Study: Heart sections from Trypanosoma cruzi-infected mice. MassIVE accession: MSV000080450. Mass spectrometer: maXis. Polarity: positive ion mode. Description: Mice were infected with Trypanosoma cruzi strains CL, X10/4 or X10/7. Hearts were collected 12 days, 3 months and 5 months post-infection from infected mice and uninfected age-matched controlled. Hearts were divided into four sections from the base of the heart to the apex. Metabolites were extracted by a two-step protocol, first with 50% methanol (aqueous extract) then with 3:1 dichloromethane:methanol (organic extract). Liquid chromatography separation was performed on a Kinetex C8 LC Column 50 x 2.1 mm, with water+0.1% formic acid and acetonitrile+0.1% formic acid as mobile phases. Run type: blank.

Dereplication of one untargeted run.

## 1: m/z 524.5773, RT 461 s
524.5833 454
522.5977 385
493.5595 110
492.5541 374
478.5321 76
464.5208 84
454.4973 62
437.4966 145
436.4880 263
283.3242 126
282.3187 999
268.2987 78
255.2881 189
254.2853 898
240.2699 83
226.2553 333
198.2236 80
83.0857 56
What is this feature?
Ion formula C35H74NO+; adduct and structure open. Estimated probability 0.95.
Peak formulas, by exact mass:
524.5833 precursor
492.5541 C34H70N+
478.5321 C33H68N+
464.5208 C32H66N+
454.4973 C30H64NO+
436.4880 C30H62N+
282.3187 C19H40N+
268.2987 C18H38N+
254.2853 C17H36N+
240.2699 C16H34N+
226.2553 C15H32N+
198.2236 C13H28N+
83.0857 C6H11+

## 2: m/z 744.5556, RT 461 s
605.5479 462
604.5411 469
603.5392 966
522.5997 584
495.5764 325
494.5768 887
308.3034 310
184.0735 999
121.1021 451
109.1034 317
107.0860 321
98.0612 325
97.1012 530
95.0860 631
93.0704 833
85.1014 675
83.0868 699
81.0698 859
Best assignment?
Ion formula C41H79NO8P+; adduct and structure open. Class: Glycerophospholipids. Estimated probability 0.92.
Peak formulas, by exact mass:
603.5392 C39H71O4+
522.5997 C36H76N+
184.0735 C5H15NO4P+
121.1021 C9H13+
107.0860 C8H11+
98.0612 C5H8NO+
97.1012 C7H13+
95.0860 C7H11+
93.0704 C7H9+
85.1014 C6H13+
83.0868 C6H11+
81.0698 C6H9+

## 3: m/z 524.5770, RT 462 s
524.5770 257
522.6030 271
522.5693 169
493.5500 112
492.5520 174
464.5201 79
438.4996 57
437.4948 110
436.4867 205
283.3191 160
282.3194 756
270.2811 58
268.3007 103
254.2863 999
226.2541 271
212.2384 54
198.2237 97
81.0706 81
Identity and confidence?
Ion formula C35H74NO+; adduct and structure open. Estimated probability 0.94.
Peak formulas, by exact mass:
524.5770 precursor
492.5520 C34H70N+
464.5201 C32H66N+
436.4867 C30H62N+
282.3194 C19H40N+
270.2811 C17H36NO+
268.3007 C18H38N+
254.2863 C17H36N+
226.2541 C15H32N+
212.2384 C14H30N+
198.2237 C13H28N+
81.0706 C6H9+

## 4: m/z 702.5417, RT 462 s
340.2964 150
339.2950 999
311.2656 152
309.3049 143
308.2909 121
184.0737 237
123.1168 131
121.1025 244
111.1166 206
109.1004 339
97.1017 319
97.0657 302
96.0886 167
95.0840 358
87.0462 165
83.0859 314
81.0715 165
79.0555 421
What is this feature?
Ion formula C39H77NO7P+; adduct and structure open. Class: Glycerophospholipids. Estimated probability 0.98.
Peak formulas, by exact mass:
184.0737 C5H15NO4P+
123.1168 C9H15+
121.1025 C9H13+
111.1166 C8H15+
109.1004 C8H13+
97.1017 C7H13+
97.0657 C6H9O+
83.0859 C6H11+
81.0715 C6H9+
79.0555 C6H7+

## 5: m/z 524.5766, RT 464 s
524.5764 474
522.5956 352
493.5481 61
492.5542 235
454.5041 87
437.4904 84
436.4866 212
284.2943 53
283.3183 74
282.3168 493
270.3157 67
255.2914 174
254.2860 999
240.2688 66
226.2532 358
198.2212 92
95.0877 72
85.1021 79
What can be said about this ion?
Ion formula C35H74NO+; adduct and structure open. Estimated probability 0.94.
Peak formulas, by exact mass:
524.5764 precursor
492.5542 C34H70N+
454.5041 C30H64NO+
436.4866 C30H62N+
284.2943 C18H38NO+
282.3168 C19H40N+
270.3157 C18H40N+
254.2860 C17H36N+
240.2688 C16H34N+
226.2532 C15H32N+
198.2212 C13H28N+
85.1021 C6H13+

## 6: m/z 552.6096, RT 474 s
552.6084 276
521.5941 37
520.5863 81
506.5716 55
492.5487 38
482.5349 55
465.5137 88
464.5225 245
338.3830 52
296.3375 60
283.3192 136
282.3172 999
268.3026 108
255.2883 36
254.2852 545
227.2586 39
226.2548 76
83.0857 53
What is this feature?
Ion formula C37H78NO+; adduct and structure open. Estimated probability 0.96.
Peak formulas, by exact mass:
552.6084 precursor
520.5863 C36H74N+
506.5716 C35H72N+
482.5349 C32H68NO+
464.5225 C32H66N+
282.3172 C19H40N+
268.3026 C18H38N+
254.2852 C17H36N+
226.2548 C15H32N+
83.0857 C6H11+

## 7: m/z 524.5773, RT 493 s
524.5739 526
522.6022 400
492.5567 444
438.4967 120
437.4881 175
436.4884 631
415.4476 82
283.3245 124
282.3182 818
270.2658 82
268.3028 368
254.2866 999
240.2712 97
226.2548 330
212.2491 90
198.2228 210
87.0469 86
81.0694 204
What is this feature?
Ion formula C35H74NO+; adduct and structure open. Estimated probability 0.95.
Peak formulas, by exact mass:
524.5739 precursor
492.5567 C34H70N+
436.4884 C30H62N+
282.3182 C19H40N+
268.3028 C18H38N+
254.2866 C17H36N+
240.2712 C16H34N+
226.2548 C15H32N+
198.2228 C13H28N+
81.0694 C6H9+

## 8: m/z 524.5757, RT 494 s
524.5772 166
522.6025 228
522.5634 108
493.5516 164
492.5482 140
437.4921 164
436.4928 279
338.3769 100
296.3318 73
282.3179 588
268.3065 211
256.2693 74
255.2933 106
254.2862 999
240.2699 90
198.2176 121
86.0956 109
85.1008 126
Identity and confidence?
Ion formula C35H74NO+; adduct and structure open. Estimated probability 0.95.
Peak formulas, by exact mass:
524.5772 precursor
492.5482 C34H70N+
436.4928 C30H62N+
338.3769 C23H48N+
296.3318 C20H42N+
282.3179 C19H40N+
254.2862 C17H36N+
240.2699 C16H34N+
86.0956 C5H12N+
85.1008 C6H13+

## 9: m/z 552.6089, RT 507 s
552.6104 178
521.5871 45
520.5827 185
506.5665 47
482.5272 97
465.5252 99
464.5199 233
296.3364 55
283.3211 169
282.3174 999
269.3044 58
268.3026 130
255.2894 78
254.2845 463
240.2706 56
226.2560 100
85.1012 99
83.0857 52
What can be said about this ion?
Ion formula C37H78NO+; adduct and structure open. Estimated probability 0.96.
Peak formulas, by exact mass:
552.6104 precursor
520.5827 C36H74N+
506.5665 C35H72N+
482.5272 C32H68NO+
464.5199 C32H66N+
282.3174 C19H40N+
268.3026 C18H38N+
254.2845 C17H36N+
240.2706 C16H34N+
226.2560 C15H32N+
85.1012 C6H13+
83.0857 C6H11+

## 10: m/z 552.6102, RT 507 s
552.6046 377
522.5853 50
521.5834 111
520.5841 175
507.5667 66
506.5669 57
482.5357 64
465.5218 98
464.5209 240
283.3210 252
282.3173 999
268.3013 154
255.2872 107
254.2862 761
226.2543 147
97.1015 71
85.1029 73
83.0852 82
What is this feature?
Ion formula C37H78NO+; adduct and structure open. Estimated probability 0.96.
Peak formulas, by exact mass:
552.6046 precursor
520.5841 C36H74N+
506.5669 C35H72N+
482.5357 C32H68NO+
464.5209 C32H66N+
282.3173 C19H40N+
268.3013 C18H38N+
254.2862 C17H36N+
226.2543 C15H32N+
97.1015 C7H13+
85.1029 C6H13+
83.0852 C6H11+

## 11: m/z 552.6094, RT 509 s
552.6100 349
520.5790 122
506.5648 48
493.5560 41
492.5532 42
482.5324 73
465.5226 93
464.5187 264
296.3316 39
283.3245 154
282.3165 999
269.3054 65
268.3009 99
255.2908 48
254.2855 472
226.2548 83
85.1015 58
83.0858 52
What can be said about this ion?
Ion formula C37H78NO+; adduct and structure open. Estimated probability 0.96.
Peak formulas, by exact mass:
552.6100 precursor
520.5790 C36H74N+
506.5648 C35H72N+
492.5532 C34H70N+
482.5324 C32H68NO+
464.5187 C32H66N+
282.3165 C19H40N+
268.3009 C18H38N+
254.2855 C17H36N+
226.2548 C15H32N+
85.1015 C6H13+
83.0858 C6H11+

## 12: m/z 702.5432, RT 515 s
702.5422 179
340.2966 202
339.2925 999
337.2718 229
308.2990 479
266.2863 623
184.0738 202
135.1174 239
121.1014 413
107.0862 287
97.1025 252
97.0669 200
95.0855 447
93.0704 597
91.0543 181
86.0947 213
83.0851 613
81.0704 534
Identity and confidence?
Ion formula C39H77NO7P+; adduct and structure open. Class: Glycerophospholipids. Estimated probability 0.99.
Peak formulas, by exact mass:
702.5422 precursor
339.2925 C21H39O3+
337.2718 C21H37O3+
308.2990 C20H38NO+
266.2863 C18H36N+
184.0738 C5H15NO4P+
135.1174 C10H15+
121.1014 C9H13+
107.0862 C8H11+
97.1025 C7H13+
95.0855 C7H11+
93.0704 C7H9+
91.0543 C7H7+
83.0851 C6H11+
81.0704 C6H9+

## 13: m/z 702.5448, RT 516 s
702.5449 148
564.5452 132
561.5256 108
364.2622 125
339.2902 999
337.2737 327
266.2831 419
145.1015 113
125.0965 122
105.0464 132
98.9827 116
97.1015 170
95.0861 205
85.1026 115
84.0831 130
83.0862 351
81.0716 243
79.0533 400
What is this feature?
Ion formula C39H77NO7P+; adduct and structure open. Class: Glycerophospholipids. Estimated probability 0.98.
Peak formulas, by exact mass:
702.5449 precursor
561.5256 C37H69O3+
339.2902 C21H39O3+
337.2737 C21H37O3+
266.2831 C18H36N+
145.1015 C11H13+
125.0965 C8H13O+
97.1015 C7H13+
95.0861 C7H11+
85.1026 C6H13+
83.0862 C6H11+
81.0716 C6H9+
79.0533 C6H7+

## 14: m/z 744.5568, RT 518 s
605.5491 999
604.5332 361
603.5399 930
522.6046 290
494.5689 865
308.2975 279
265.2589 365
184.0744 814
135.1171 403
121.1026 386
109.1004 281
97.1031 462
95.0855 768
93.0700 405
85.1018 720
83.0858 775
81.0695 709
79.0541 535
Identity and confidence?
Ion formula C41H79NO8P+; adduct and structure open. Class: Glycerophospholipids. Estimated probability 1.00.
Peak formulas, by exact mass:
604.5332 C38H70NO4+
603.5399 C39H71O4+
522.6046 C36H76N+
494.5689 C34H72N+
308.2975 C20H38NO+
184.0744 C5H15NO4P+
135.1171 C10H15+
121.1026 C9H13+
109.1004 C8H13+
97.1031 C7H13+
95.0855 C7H11+
93.0700 C7H9+
85.1018 C6H13+
83.0858 C6H11+
81.0695 C6H9+
79.0541 C6H7+

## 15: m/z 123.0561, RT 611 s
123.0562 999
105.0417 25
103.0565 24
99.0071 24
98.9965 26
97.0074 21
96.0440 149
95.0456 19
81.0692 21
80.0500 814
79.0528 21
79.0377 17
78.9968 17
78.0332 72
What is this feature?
Level 2: Nicotinamide | C6H6N2O | [M+H]+ | N=C(O)c1cccnc1 Could also be Isonicotinamide (NC(=O)c1ccncc1). Class: Organoheterocyclic compounds > Pyridines and derivatives.
Peak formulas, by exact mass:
123.0562 precursor
96.0440 C5H6NO+
80.0500 C5H6N+
78.0332 C5H4N+
